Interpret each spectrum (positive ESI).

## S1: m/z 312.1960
{79.055, 1267} (C6H7+),
{81.070, 424} (C6H9+),
{91.054, 1770} (C7H7+),
{93.070, 9999} (C7H9+),
{94.073, 719},
{95.049, 574} (C6H7O+),
{95.086, 370},
{105.070, 1577} (C8H9+),
{119.086, 552} (C9H11+ loss of C11H15NO2),
{121.102, 1090} (C9H13+ loss of C11H13NO2),
{130.066, 607} (C9H8N+ loss of C11H18O2),
{157.065, 987} (C11H9O+ loss of C9H17NO),
{275.201, 428},
{312.197, 788} (C20H26NO2+ (precursor))
Annotation: Composition C20H26NO2+; not identified further. (p = 0.99). RT = 3.3 min

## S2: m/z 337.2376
{81.070, 9999} (C6H9+),
{93.070, 5000} (C7H9+),
{95.086, 5942} (C7H11+),
{105.070, 3322} (C8H9+),
{107.086, 7182} (C8H11+),
{115.076, 3664} (C6H11O2+),
{119.086, 4445} (C9H11+),
{121.102, 4331} (C9H13+),
{133.102, 5087} (C10H13+),
{135.117, 4348} (C10H15+),
{145.102, 3672} (C11H13+ loss of C9H20O4),
{159.117, 4848} (C12H15+ loss of C8H18O4),
{163.112, 3225} (C11H15O+ loss of C9H18O3),
{301.217, 4033} (C20H29O2+ loss of 2 H2O)
Annotation: Composition C20H33O4+; not identified further. (p = 1.00). RT = 3.3 min

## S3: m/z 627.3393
{55.055, 590} (C4H7+),
{83.086, 565} (C6H11+),
{86.097, 652} (C5H12N+),
{126.092, 1058} (C7H12NO+),
{180.102, 2929} (C10H14NO2+),
{301.155, 755} (C17H21N2O3+),
{344.172, 620} (C16H26NO7+),
{359.161, 1189} (C19H23N2O5+),
{377.171, 9999} (C19H25N2O6+),
{378.175, 2323},
{466.234, 1132} (C26H32N3O5+ loss of C7H15NO3),
{484.244, 547} (C26H34N3O6+ loss of C7H13NO2),
{502.256, 2242} (C26H36N3O7+ loss of C7H11NO),
{503.259, 876}
Annotation: C33H47N4O8+; most likely C33H46N4O8 as [M+H]+. No structure assigned. (p = 0.97). RT = 3.3 min

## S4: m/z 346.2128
{60.045, 1138} (C2H6NO+),
{81.070, 965} (C6H9+),
{86.097, 1297} (C5H12N+),
{125.097, 1127} (C8H13O+),
{128.107, 2157} (C7H14NO+),
{130.066, 9999} (C9H8N+),
{131.069, 946},
{132.081, 1011} (C9H10N+),
{156.081, 1003} (C11H10N+ loss of C8H18N2O3),
{174.092, 5825} (C11H12NO+ loss of C8H16N2O2),
{175.095, 875},
{191.118, 5615} (C11H15N2O+ loss of C8H13NO2),
{275.201, 2182} (C18H27O2+ loss of CHN3O),
{293.211, 1880} (C16H27N3O2+•)
Annotation: C19H28N3O3+; most likely C19H27N3O3 as [M+H]+. No structure assigned. (p = 0.97). RT = 3.3 min

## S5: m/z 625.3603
{83.086, 1214} (C6H11+),
{89.060, 1329},
{126.092, 1489} (C7H12NO+),
{180.102, 2685} (C10H14NO2+),
{301.155, 4050} (C17H21N2O3+),
{329.150, 1108} (C18H21N2O4+),
{343.165, 3264} (C19H23N2O4+),
{344.173, 9999} (C19H24N2O4+•),
{345.177, 1907},
{377.171, 5248} (C19H25N2O6+),
{468.250, 5961} (C26H34N3O5+ loss of C8H15NO2),
{469.254, 1931},
{502.255, 1152} (C26H36N3O7+ loss of C8H13N),
{593.334, 2236} (C33H45N4O6+ loss of CH4O)
Annotation: C34H49N4O7+; most likely C34H48N4O7 as [M+H]+. No structure assigned. (p = 0.94). RT = 3.3 min

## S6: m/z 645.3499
{70.065, 1920} (C4H8N+),
{86.097, 1557} (C5H12N+),
{87.044, 2396} (C4H7O2+),
{89.060, 8803},
{126.092, 1432} (C7H12NO+),
{133.086, 4082},
{159.092, 1069} (C10H11N2+),
{177.113, 1225},
{180.102, 2507} (C10H14NO2+),
{196.097, 1448} (C10H14NO3+),
{377.171, 9999} (C19H25N2O6+),
{378.174, 1653},
{466.235, 1285} (C26H32N3O5+ loss of C7H17NO4),
{502.255, 2634} (C26H36N3O7+ loss of C7H13NO2)
Annotation: Composition C33H49N4O9+; not identified further. Another ion of the same compound would help confirm this. (p = 0.92). RT = 3.3 min

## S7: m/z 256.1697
{97.065, 115},
{113.060, 107},
{165.070, 261},
{167.086, 9999} (C13H11+ loss of C4H11NO),
{168.089, 1462},
{182.097, 758} (C13H12N+ loss of C4H10O),
{183.100, 119},
{193.159, 305},
{210.092, 412},
{221.154, 289},
{228.102, 1025},
{229.106, 180},
{239.164, 130}
Annotation: Composition C17H22NO+; not identified further. Class: Benzene and substituted derivatives. (p = 0.99). RT = 3.4 min

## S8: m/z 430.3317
{81.034, 269} (C5H5O+),
{100.076, 375} (C5H10NO+),
{107.086, 120} (C8H11+),
{109.101, 131} (C8H13+),
{128.071, 2915} (C6H10NO2+),
{129.074, 252},
{140.107, 216} (C8H14NO+),
{156.102, 116},
{161.133, 338} (C12H17+),
{180.102, 149} (C10H14NO2+),
{238.180, 267} (C14H24NO2+ loss of C13H20O),
{255.211, 227} (C19H27+ loss of C8H17NO3),
{273.222, 195} (C19H29O+ loss of C8H15NO2),
{430.332, 9999} (C27H44NO3+ (precursor))
Annotation: Composition C27H44NO3+; not identified further. (p = 1.00). RT = 3.4 min

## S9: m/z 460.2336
{79.054, 1985} (C6H7+),
{91.054, 2378} (C7H7+),
{93.070, 9999} (C7H9+),
{94.073, 685},
{95.049, 1045} (C6H7O+),
{105.070, 2331} (C8H9+),
{121.102, 889} (C9H13+),
{164.144, 3174} (C11H18N+),
{168.102, 1180} (C9H14NO2+),
{180.102, 2395} (C10H14NO2+),
{186.092, 646} (C12H12NO+),
{220.097, 651} (C12H14NO3+),
{276.123, 654} (C15H18NO4+ loss of C10H16O3),
{460.234, 2851} (C25H34NO7+ (precursor))
Annotation: C25H34NO7+; most likely C25H33NO7 as [M+H]+. No structure assigned. (p = 0.78). RT = 3.5 min.
Structure candidates for C25H33NO7 [M+H]+, most likely first: CC(C)C(N)C(=O)OC1C2(C(C)C)OC2C2OC23C2(C)CCC4=C(COC4=O)C2CC2OC213: 39%; CCCCNCC(=O)OC1C2(C(C)C)OC2C2OC23C2CCC4=C(COC4=O)C2CC2OC213: 17%; CCN(CC)CC(=O)OC1C2(C(C)C)OC2C2OC23C2CCC4=C(COC4=O)C2CC2OC213: 11%; other: 33%

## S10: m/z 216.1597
{57.070, 1599} (C4H9+ loss of C7H13NO3),
{62.060, 9999} (C2H8NO+ loss of C9H14O2),
{67.055, 1256} (C5H7+ loss of C6H15NO3),
{72.081, 646} (C4H10N+ loss of C7H12O3),
{81.070, 616} (C6H9+ loss of C5H13NO3),
{85.065, 765} (C5H9O+ loss of C6H13NO2),
{86.097, 6147} (C5H12N+ loss of C6H10O3),
{95.086, 613} (C7H11+ loss of C4H11NO3),
{109.101, 2671} (C8H13+ loss of C3H9NO3),
{123.081, 639} (C8H11O+ loss of C3H11NO2),
{132.102, 4082} (C6H14NO2+ loss of C5H8O),
{198.149, 3833} (C11H20NO2+ loss of H2O),
{199.134, 1672} (C11H19O3+ loss of NH3),
{216.159, 1230} (C11H22NO3+ (precursor))
Annotation: C11H22NO3+; most likely C11H21NO3 as [M+H]+. No structure assigned. (p = 0.91). RT = 3.5 min

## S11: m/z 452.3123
{69.070, 285},
{81.070, 286} (C6H9+),
{83.061, 690} (C4H7N2+),
{95.061, 1238} (C5H7N2+),
{95.086, 473} (C7H11+),
{110.072, 9027} (C5H8N3+),
{111.075, 596},
{112.087, 850} (C5H10N3+),
{156.077, 3952} (C6H10N3O2+),
{180.102, 1205},
{406.307, 1846} (C23H40N3O3+ loss of CH2O2),
{407.312, 526},
{408.322, 404},
{452.312, 9999} (C24H42N3O5+ (precursor))
Annotation: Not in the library, but it fragments like FA 18:2 amide of histidine offset by +34.0055 = +H2O2. That gives C24H41N3O5 ([M+H]+). The link is tentative. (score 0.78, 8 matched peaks). RT = 3.5 min

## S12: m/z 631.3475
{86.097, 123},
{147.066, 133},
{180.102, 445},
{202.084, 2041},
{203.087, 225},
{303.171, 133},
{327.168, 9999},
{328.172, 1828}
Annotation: Not annotated. RT = 3.5 min

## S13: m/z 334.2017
{67.055, 2790} (C5H7+),
{81.070, 3066} (C6H9+),
{93.070, 2868} (C7H9+),
{95.049, 3562} (C6H7O+),
{95.086, 4897} (C7H11+),
{123.044, 8471} (C7H7O2+),
{149.060, 5063} (C9H9O2+ loss of C10H19NO2),
{168.139, 5336} (C10H18NO+ loss of C9H10O3),
{175.076, 3225} (C11H11O2+ loss of C8H17NO2),
{192.102, 2722} (C11H14NO2+ loss of C8H14O2),
{210.113, 9042} (C11H16NO3+ loss of C8H12O),
{215.107, 3037} (C14H15O2+ loss of C5H13NO2),
{316.191, 3484} (C19H26NO3+ loss of H2O),
{334.202, 9999} (C19H28NO4+ (precursor))
Annotation: Composition C19H28NO4+; not identified further. (p = 0.99). RT = 3.5 min

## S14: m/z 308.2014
{91.054, 394},
{95.086, 243},
{119.086, 813} (C9H11+ loss of C12H15NO),
{122.097, 559} (C8H12N+ loss of C13H14O),
{141.070, 9999} (C11H9+ loss of C10H17NO),
{142.074, 1171},
{180.102, 1379},
{181.106, 2519},
{182.108, 1703},
{182.118, 1623},
{183.122, 299},
{247.180, 273},
{263.082, 343},
{308.201, 883} (C21H26NO+ (precursor))
Annotation: Composition C21H26NO+; not identified further. (p = 0.96). RT = 3.6 min

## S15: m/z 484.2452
{55.055, 719} (C4H7+),
{83.086, 823} (C6H11+),
{107.086, 384},
{126.092, 1177} (C7H12NO+),
{152.071, 933} (C8H10NO2+),
{180.102, 1244} (C10H14NO2+),
{271.144, 806} (C16H19N2O2+),
{299.140, 410} (C17H19N2O3+ loss of C9H15NO3),
{331.165, 2336} (C18H23N2O4+ loss of C8H11NO2),
{332.169, 709},
{341.150, 339},
{359.160, 9999} (C19H23N2O5+ loss of C7H11NO),
{360.164, 2220},
{484.246, 347} (C26H34N3O6+ (precursor))
Annotation: Composition C26H34N3O6+; not identified further. (p = 0.98). RT = 3.6 min

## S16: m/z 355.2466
{81.070, 9999} (C6H9+),
{93.070, 5258} (C7H9+),
{95.086, 8671} (C7H11+),
{107.086, 5786} (C8H11+),
{109.101, 6674} (C8H13+),
{119.086, 5844} (C9H11+),
{121.102, 6010} (C9H13+),
{133.101, 6367} (C10H13+),
{135.117, 4272} (C10H15+),
{147.117, 4616} (C11H15+),
{159.117, 5165} (C12H15+ loss of C8H20O5),
{182.118, 3894},
{183.122, 6064},
{309.208, 3872}
Annotation: Level 4: C20H34O5 | [M+H]+. RT = 3.6 min

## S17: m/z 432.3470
{84.081, 531} (C5H10N+),
{112.076, 2536} (C6H10NO+),
{146.027, 551},
{161.133, 518} (C12H17+),
{166.086, 1175} (C9H12NO2+),
{180.102, 560} (C10H14NO2+),
{266.103, 2184},
{276.127, 491},
{293.211, 1005} (C18H29O3+ loss of C9H17N),
{294.098, 1095},
{414.232, 519},
{414.337, 9999} (C27H44NO2+ loss of H2O),
{415.341, 3259},
{432.348, 474} (C27H46NO3+ (precursor))
Annotation: C27H46NO3+; most likely C27H45NO3 as [M+H]+. No structure assigned. (p = 0.96). RT = 3.6 min

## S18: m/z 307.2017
{55.055, 199},
{83.086, 412} (C6H11+),
{122.097, 3469} (C8H12N+ loss of C9H15NO3),
{123.100, 312},
{126.092, 729} (C7H12NO+ loss of C10H15NO2),
{164.107, 1094} (C10H14NO+ loss of C7H13NO2),
{165.111, 107},
{182.118, 9999} (C10H16NO2+ loss of C7H11NO),
{183.121, 1111},
{247.181, 1824} (C15H23N2O+ loss of C2H4O2),
{248.184, 282},
{289.191, 212},
{307.202, 1074} (C17H27N2O3+ (precursor))
Annotation: Best ion formula, uncertain: C17H27N2O3+. (p = 0.51). RT = 3.6 min

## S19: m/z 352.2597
{55.055, 113},
{83.086, 213},
{122.097, 2129} (C8H12N+),
{123.100, 132},
{126.092, 514} (C7H12NO+),
{164.107, 1092} (C10H14NO+ loss of C9H20N2O2),
{165.111, 107},
{182.118, 9999} (C10H16NO2+ loss of C9H18N2O),
{183.121, 1069},
{247.181, 2018} (C15H23N2O+ loss of C4H11NO2),
{248.184, 312},
{289.191, 398},
{307.202, 4257} (C17H27N2O3+ loss of C2H7N),
{308.205, 936}
Annotation: Best ion formula, uncertain: C19H34N3O3+. (p = 0.82). RT = 3.7 min

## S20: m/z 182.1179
{55.018, 209},
{72.937, 339},
{90.948, 203},
{108.081, 222},
{113.964, 3286},
{122.097, 9999} (C8H12N+ loss of C2H4O2),
{123.081, 271},
{123.100, 1007},
{131.975, 967},
{136.113, 244},
{141.959, 685},
{159.969, 575},
{164.107, 1207} (C10H14NO+ loss of H2O),
{182.118, 5790} (C10H16NO2+ (precursor))
Annotation: C10H16NO2+; most likely C10H15NO2 as [M+H]+. No structure assigned. (p = 0.99). RT = 3.7 min.
Structure candidates for C10H15NO2 [M+H]+, most likely first: 3-(2,4,5-trimethyl-1H-pyrrol-3-yl)propanoic acid, Cc1[nH]c(C)c(CCC(=O)O)c1C: 13%; 3-(3,4,5-trimethyl-1H-pyrrol-2-yl)propanoic acid, Cc1[nH]c(CCC(=O)O)c(C)c1C: 6%; other: 81%

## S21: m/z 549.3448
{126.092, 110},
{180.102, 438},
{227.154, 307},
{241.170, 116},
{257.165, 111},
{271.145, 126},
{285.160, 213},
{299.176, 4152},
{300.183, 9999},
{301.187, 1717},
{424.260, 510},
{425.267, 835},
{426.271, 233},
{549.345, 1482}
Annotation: Not annotated. RT = 3.7 min

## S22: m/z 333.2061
{81.070, 5385} (C6H9+),
{93.070, 7406} (C7H9+),
{95.086, 9999} (C7H11+),
{107.086, 4555} (C8H11+),
{119.086, 4738} (C9H11+),
{121.102, 6791} (C9H13+),
{133.102, 4887} (C10H13+),
{145.102, 4565} (C11H13+ loss of C9H16O4),
{175.112, 4860} (C12H15O+ loss of C8H14O3),
{263.165, 9804} (C16H23O3+ loss of C4H6O),
{281.175, 5727} (C16H25O4+ loss of C4H4),
{297.185, 6103} (C20H25O2+ loss of 2 H2O),
{299.186, 5644},
{315.196, 9906} (C20H27O3+ loss of H2O)
Annotation: Composition C20H29O4+; not identified further. (p = 1.00). RT = 3.7 min

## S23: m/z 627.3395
{89.060, 975},
{126.092, 2192} (C7H12NO+),
{162.113, 898} (C7H16NO3+),
{166.087, 1038} (C9H12NO2+),
{180.102, 4135} (C10H14NO2+),
{202.084, 1059},
{301.154, 931} (C17H21N2O3+),
{343.165, 959} (C19H23N2O4+),
{359.161, 1478} (C19H23N2O5+),
{361.175, 1731} (C19H25N2O5+),
{377.171, 9999} (C19H25N2O6+),
{378.175, 2324},
{466.234, 1411} (C26H32N3O5+ loss of C7H15NO3),
{502.255, 2101} (C26H36N3O7+ loss of C7H11NO)
Annotation: C33H47N4O8+; most likely C33H46N4O8 as [M+H]+. No structure assigned. (p = 0.95). RT = 3.7 min

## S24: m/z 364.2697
{81.070, 1077} (C6H9+),
{95.086, 1000} (C7H11+),
{109.101, 813} (C8H13+),
{121.101, 903} (C9H13+),
{133.102, 849} (C10H13+),
{147.117, 721} (C11H15+),
{153.091, 787} (C9H13O2+),
{257.190, 975},
{275.201, 5629} (C18H27O2+ loss of H11NO4),
{276.204, 1153},
{293.211, 9999} (C18H29O3+ loss of H9NO3),
{294.215, 2031},
{311.222, 3237} (C18H31O4+ loss of 2 H2O + NH3),
{312.225, 724}
Annotation: C18H38NO6+; most likely C18H34O6 as [M+NH4]+. No structure assigned. (p = 0.97). RT = 3.8 min.
Structure candidates for C18H34O6 [M+NH4]+, most likely first: Phloionic acid, O=C(O)CCCCCCCC(O)C(O)CCCCCCCC(=O)O: 46%; other: 54%

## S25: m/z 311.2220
{67.055, 2527} (C5H7+),
{81.070, 4062} (C6H9+),
{93.070, 2389} (C7H9+),
{95.086, 3181} (C7H11+),
{107.086, 1734} (C8H11+),
{109.101, 2162} (C8H13+),
{121.101, 3000} (C9H13+ loss of C9H18O4),
{133.102, 1866} (C10H13+ loss of C8H18O4),
{135.117, 1500} (C10H15+ loss of C8H16O4),
{147.117, 1979} (C11H15+ loss of C7H16O4),
{153.091, 1733} (C9H13O2+ loss of C9H18O2),
{275.201, 6201} (C18H27O2+ loss of 2 H2O),
{293.211, 9999} (C18H29O3+ loss of H2O),
{294.215, 2052}
Annotation: Composition C18H31O4+; not identified further. Class: Fatty Acyls. (p = 1.00). RT = 3.8 min

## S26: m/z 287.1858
{57.034, 2702} (C3H5O+),
{67.055, 5595} (C5H7+),
{81.070, 9999} (C6H9+),
{93.070, 4741} (C7H9+ loss of C8H18O5),
{95.086, 4204} (C7H11+ loss of C8H16O5),
{97.065, 2700} (C6H9O+ loss of C9H18O4),
{103.039, 2690} (C4H7O3+ loss of C11H20O2),
{131.086, 2910} (C10H11+ loss of C5H16O5),
{135.117, 4689} (C10H15+ loss of C5H12O5),
{149.133, 8432} (C11H17+ loss of C4H10O5),
{159.117, 8778} (C12H15+ loss of C3H12O5),
{177.128, 6010} (C12H17O+ loss of C3H10O4),
{195.139, 6386} (C12H19O2+ loss of C3H8O3),
{226.180, 4384}
Annotation: Composition C15H27O5+; not identified further. (p = 0.97). RT = 3.8 min

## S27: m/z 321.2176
{55.055, 236},
{62.061, 221},
{83.086, 398},
{119.086, 149},
{126.092, 726} (C7H12NO+ loss of C11H17NO2),
{136.113, 3193} (C9H14N+ loss of C9H15NO3),
{137.116, 311},
{178.123, 868} (C11H16NO+ loss of C7H13NO2),
{196.134, 9999} (C11H18NO2+ loss of C7H11NO),
{197.137, 1232},
{261.196, 1684} (C16H25N2O+ loss of C2H4O2),
{262.200, 330},
{303.207, 164},
{321.218, 1078} (C18H29N2O3+ (precursor))
Annotation: Best ion formula, uncertain: C18H29N2O3+. (p = 0.81). RT = 3.8 min

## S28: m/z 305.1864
{55.055, 276},
{83.086, 498} (C6H11+),
{95.086, 105},
{120.081, 124},
{122.097, 1090} (C8H12N+ loss of C9H13NO3),
{126.092, 861} (C7H12NO+ loss of C10H13NO2),
{136.113, 106},
{138.092, 322},
{164.107, 394},
{180.102, 9999} (C10H14NO2+ loss of C7H11NO),
{181.106, 1045},
{182.118, 3540} (C10H16NO2+ loss of C7H9NO),
{247.181, 639} (C15H23N2O+ loss of C2H2O2)
Annotation: C17H25N2O3+ fits the precursor and fragments; [M+H]+ of C17H24N2O3. Structure not assigned. RT = 3.8 min

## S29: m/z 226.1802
{55.055, 1383} (C4H7+ loss of C9H17NO2),
{81.070, 3518} (C6H9+ loss of C7H15NO2),
{83.086, 3318} (C6H11+ loss of C7H13NO2),
{93.070, 1424} (C7H9+ loss of C6H15NO2),
{95.086, 2370} (C7H11+ loss of C6H13NO2),
{97.101, 1673} (C7H13+ loss of C6H11NO2),
{100.112, 8056} (C6H14N+ loss of C7H10O2),
{107.086, 1921} (C8H11+ loss of C5H13NO2),
{121.102, 2578} (C9H13+ loss of C4H11NO2),
{163.148, 3217} (C12H19+ loss of CH5NO2),
{180.175, 7787} (C12H22N+ loss of CH2O2),
{208.170, 2440} (C13H22NO+ loss of H2O),
{209.165, 2463},
{226.180, 9999} (C13H24NO2+ (precursor))
Annotation: Composition C13H24NO2+; not identified further. (p = 1.00). RT = 3.8 min

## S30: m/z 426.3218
{81.070, 2199} (C6H9+),
{107.086, 1777} (C8H11+),
{133.101, 1664} (C10H13+),
{135.117, 1593} (C10H15+),
{145.101, 1539} (C11H13+),
{147.117, 1888} (C11H15+),
{159.117, 1977} (C12H15+),
{161.133, 1512} (C12H17+),
{247.169, 1210},
{337.253, 1296} (C24H33O+ loss of H11NO4),
{355.264, 9999} (C24H35O2+ loss of H9NO3),
{356.267, 2744},
{373.274, 9408} (C24H37O3+ loss of 2 H2O + NH3),
{374.277, 2663}
Annotation: Composition C24H44NO5+; not identified further. Class: Steroids and steroid derivatives. (p = 1.00). RT = 3.8 min

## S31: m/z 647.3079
{136.076, 2297} (C8H10NO+),
{138.092, 6235} (C8H12NO+),
{148.076, 3313} (C9H10NO+),
{166.087, 9999} (C9H12NO2+),
{180.102, 8315} (C10H14NO2+),
{181.106, 2910},
{190.050, 2159} (C10H8NO3+),
{204.066, 6098} (C11H10NO3+),
{285.124, 5263} (C16H17N2O3+),
{297.124, 3371} (C17H17N2O3+),
{325.119, 3564} (C18H17N2O4+),
{337.119, 7978} (C19H17N2O4+),
{432.192, 3134} (C25H26N3O4+),
{450.203, 4170} (C25H28N3O5+ loss of C10H15NO3)
Annotation: C35H43N4O8+; most likely C35H42N4O8 as [M+H]+. No structure assigned. (p = 0.96). RT = 3.9 min.
Structure candidates for C35H42N4O8 [M+H]+, most likely first: CCC1=C(C)C(Cc2[nH]c(C3c4[nH]c(Cc5[nH]c(C=O)c(C)c5CCO)c(C)c4C(=O)C3C(=O)OC)c(CCC(=O)O)c2C)NC1=O (in silico): 13%; C=CC1=C(C)C(Cc2[nH]c(C3c4[nH]c(CC5(CO)NC(=O)C(C)=C5CC)c(C)c4C(=O)C3C(=O)OC)c(CCC(=O)O)c2C)NC1=O: 6%; other: 81%

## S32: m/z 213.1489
{67.055, 5629} (C5H7+ loss of C7H14O3),
{69.070, 2261} (C5H9+ loss of C7H12O3),
{79.054, 2127} (C6H7+ loss of C6H14O3),
{81.070, 9999} (C6H9+ loss of C6H12O3),
{83.086, 2898} (C6H11+ loss of C6H10O3),
{93.070, 6279} (C7H9+ loss of C5H12O3),
{95.086, 4328} (C7H11+ loss of C5H10O3),
{97.065, 1953} (C6H9O+ loss of C6H12O2),
{107.086, 3313} (C8H11+ loss of C4H10O3),
{121.101, 2140} (C9H13+ loss of C3H8O3),
{133.102, 3198} (C10H13+ loss of C2H8O3),
{135.117, 2317} (C10H15+ loss of C2H6O3),
{149.133, 4355} (C11H17+ loss of CH2O2 + H2O),
{159.117, 2143} (C12H15+ loss of 3 H2O)
Annotation: Composition C12H21O3+; not identified further. (p = 1.00). RT = 3.9 min

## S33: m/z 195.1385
{67.055, 5458} (C5H7+ loss of C7H12O2),
{79.054, 3357} (C6H7+ loss of C6H12O2),
{81.070, 9999} (C6H9+ loss of C6H10O2),
{89.060, 5000},
{91.054, 2817} (C7H7+ loss of C5H12O2),
{93.070, 7040} (C7H9+ loss of C5H10O2),
{95.086, 3527} (C7H11+ loss of C5H8O2),
{107.086, 4025} (C8H11+ loss of C4H8O2),
{121.101, 2279} (C9H13+ loss of C3H6O2),
{133.102, 3845} (C10H13+ loss of C2H6O2),
{135.117, 7431} (C10H15+ loss of C2H4O2),
{149.133, 2688} (C11H17+ loss of CH2O2),
{159.117, 2411} (C12H15+ loss of 2 H2O),
{195.139, 2822} (C12H19O2+ (precursor))
Annotation: Composition C12H19O2+; not identified further. (p = 1.00). RT = 3.9 min

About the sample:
Source: Homo sapiens
MS platform: Q Exactive
Study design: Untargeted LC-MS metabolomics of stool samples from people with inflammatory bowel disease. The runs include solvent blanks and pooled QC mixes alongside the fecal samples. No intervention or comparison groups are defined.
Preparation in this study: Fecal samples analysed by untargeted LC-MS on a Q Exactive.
Clinical group: inflammatory bowel disease
Material: feces
Title: IBD Stool Samples Metabolomics
Tags: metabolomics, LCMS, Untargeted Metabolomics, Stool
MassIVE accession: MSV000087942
